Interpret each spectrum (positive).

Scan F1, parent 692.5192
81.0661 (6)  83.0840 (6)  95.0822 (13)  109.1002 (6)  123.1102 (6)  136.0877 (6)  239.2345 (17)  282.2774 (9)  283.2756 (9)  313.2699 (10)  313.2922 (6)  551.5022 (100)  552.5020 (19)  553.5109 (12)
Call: phosphatidylethanolamine; PE 32:0; C37H74NO8P; [M+H]+. It comes off at 487 s.
Peaks:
  109.1002 C8H13+
  282.2774 C18H36NO+
  551.5022 C35H67O4+
  552.5020 C34H66NO4+

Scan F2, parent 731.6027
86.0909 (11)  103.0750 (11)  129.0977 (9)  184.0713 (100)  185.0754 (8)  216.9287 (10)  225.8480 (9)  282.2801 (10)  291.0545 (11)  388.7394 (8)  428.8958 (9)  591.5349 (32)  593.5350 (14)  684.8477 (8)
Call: Fragments are those of a sphingomyelin. Mass fits SM 36:1;O2, C41H83N2O6P, as [M+H]+. Only the total of carbons and double bonds is known. It comes off at 800 s.
Peaks:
  103.0750 C5H11O2+
  282.2801 C18H36NO+
  593.5350 C33H74N2O4P+

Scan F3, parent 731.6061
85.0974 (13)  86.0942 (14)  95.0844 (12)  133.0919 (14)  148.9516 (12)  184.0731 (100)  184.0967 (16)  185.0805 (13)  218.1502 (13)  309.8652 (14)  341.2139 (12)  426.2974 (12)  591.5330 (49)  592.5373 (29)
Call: Level 3: SM 36:1;O2 | C41H83N2O6P | [M+H]+. It comes off at 451 s.
Peaks:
  95.0844 C7H11+
  184.0731 C5H15NO4P+
  184.0967 C9H14NO3+
  426.2974 C20H45NO6P+

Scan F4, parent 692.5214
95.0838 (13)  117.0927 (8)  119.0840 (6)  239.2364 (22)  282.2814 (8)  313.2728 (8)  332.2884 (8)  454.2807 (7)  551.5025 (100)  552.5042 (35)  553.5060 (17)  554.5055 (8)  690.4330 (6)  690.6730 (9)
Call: PE 32:0, C37H74NO8P, [M+H]+; phosphatidylethanolamine by its class-specific fragments. It comes off at 548 s.
Peaks:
  239.2364 C16H31O+
  282.2814 C18H36NO+
  313.2728 C19H37O3+
  551.5025 C35H67O4+

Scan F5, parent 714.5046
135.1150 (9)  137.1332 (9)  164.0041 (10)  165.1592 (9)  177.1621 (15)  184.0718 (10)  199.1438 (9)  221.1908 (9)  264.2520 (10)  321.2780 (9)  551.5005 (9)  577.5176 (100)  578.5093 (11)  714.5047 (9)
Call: Composition C37H74NNaO8P+; not identified further. Likely class: Glycerophospholipids. This ion alone may not settle the call. It comes off at 487 s.
Peaks:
  137.1332 C10H17+
  221.1908 C15H25O+
  577.5176 C35H70NaO4+
  714.5047 C37H74NNaO8P+ (precursor)

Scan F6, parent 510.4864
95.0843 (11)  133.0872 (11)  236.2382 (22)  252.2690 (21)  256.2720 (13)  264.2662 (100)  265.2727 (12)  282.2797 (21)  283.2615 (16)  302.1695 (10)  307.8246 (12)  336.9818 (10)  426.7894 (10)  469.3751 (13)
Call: Cer 18:1;O2/14:0, C32H63NO3, [M+H]+; ceramide by its class-specific fragments. It comes off at 680 s.
Peaks:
  95.0843 C7H11+
  236.2382 C16H30N+
  252.2690 C17H34N+
  282.2797 C18H36NO+
  283.2615 C18H35O2+

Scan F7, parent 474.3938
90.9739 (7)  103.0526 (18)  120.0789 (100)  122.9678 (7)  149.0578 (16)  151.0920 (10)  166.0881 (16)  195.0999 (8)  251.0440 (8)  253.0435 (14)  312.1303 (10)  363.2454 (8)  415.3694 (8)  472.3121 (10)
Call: Composition C30H52NO3+; not identified further. Likely class: Carboxylic acids and derivatives. It comes off at 625 s.
Peaks:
  195.0999 C11H15O3+

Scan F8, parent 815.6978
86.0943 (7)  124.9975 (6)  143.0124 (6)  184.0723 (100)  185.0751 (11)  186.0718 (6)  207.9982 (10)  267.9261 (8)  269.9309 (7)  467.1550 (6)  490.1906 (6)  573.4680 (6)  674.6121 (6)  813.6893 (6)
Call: Level 3: SM 42:1;O2 | C47H95N2O6P | [M+H]+. It comes off at 800 s.
Peaks:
  124.9975 C4HN2O3+
  184.0723 C5H15NO4P+
  573.4680 C33H66O5P+

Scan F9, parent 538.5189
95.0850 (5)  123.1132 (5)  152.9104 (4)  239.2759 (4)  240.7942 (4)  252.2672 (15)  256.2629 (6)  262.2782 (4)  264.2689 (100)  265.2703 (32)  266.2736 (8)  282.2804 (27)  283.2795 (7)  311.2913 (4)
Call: [M+H]+ of Cer 18:1;O2/16:0, C34H67NO3 (rule-based lipid annotation). It comes off at 747 s.
Peaks:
  95.0850 C7H11+
  252.2672 C17H34N+
  256.2629 C16H34NO+
  264.2689 C18H34N+
  282.2804 C18H36NO+

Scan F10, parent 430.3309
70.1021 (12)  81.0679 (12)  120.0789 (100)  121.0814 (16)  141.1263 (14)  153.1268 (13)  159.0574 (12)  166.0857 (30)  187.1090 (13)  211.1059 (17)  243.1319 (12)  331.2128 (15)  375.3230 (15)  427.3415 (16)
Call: Composition C27H44NO3+; not identified further. It comes off at 537 s.
Peaks:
  141.1263 C9H17O+
  153.1268 C10H17O+
  166.0857 C9H12NO2+
  375.3230 C25H43O2+

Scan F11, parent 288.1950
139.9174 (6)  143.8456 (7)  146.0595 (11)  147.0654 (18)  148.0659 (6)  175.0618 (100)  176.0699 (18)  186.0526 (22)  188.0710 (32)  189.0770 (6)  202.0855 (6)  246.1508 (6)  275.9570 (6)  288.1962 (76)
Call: Composition C18H26NO2+; not identified further. Likely class: Quinolines and derivatives. It comes off at 619 s.
Peaks:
  146.0595 C9H8NO+
  176.0699 C10H10NO2+
  188.0710 C11H10NO2+
  202.0855 C12H12NO2+
  246.1508 C15H20NO2+
  288.1962 C18H26NO2+ (precursor)

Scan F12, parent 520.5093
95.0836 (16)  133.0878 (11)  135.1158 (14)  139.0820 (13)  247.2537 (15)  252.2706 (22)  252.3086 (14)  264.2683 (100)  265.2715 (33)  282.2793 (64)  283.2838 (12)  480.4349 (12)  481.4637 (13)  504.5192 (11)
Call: Level 3: Cer 18:1;O2/16:0 | C34H67NO3 | [M+H-H2O]+. It comes off at 750 s.
Peaks:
  135.1158 C10H15+
  252.2706 C17H34N+
  264.2683 C18H34N+
  282.2793 C18H36NO+

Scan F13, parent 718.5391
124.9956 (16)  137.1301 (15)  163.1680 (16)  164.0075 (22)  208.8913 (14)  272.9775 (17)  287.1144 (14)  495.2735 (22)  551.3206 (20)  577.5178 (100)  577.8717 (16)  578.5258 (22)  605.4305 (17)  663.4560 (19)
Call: PE 34:1, C39H76NO8P, [M+H]+; phosphatidylethanolamine by its class-specific fragments. It comes off at 788 s.
Peaks:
  577.5178 C37H69O4+
  578.5258 C33H73NO4P+
  605.4305 C36H62O5P+

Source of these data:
Study organism: Homo sapiens
Instrument: maXis
Preparation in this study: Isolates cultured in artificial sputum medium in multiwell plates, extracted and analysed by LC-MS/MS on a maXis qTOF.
Material: culture
Medium: artificial sputum medium
Project: CF Strains ASM Media
Keywords: Cystic Fibrosis, isolates, pathogen
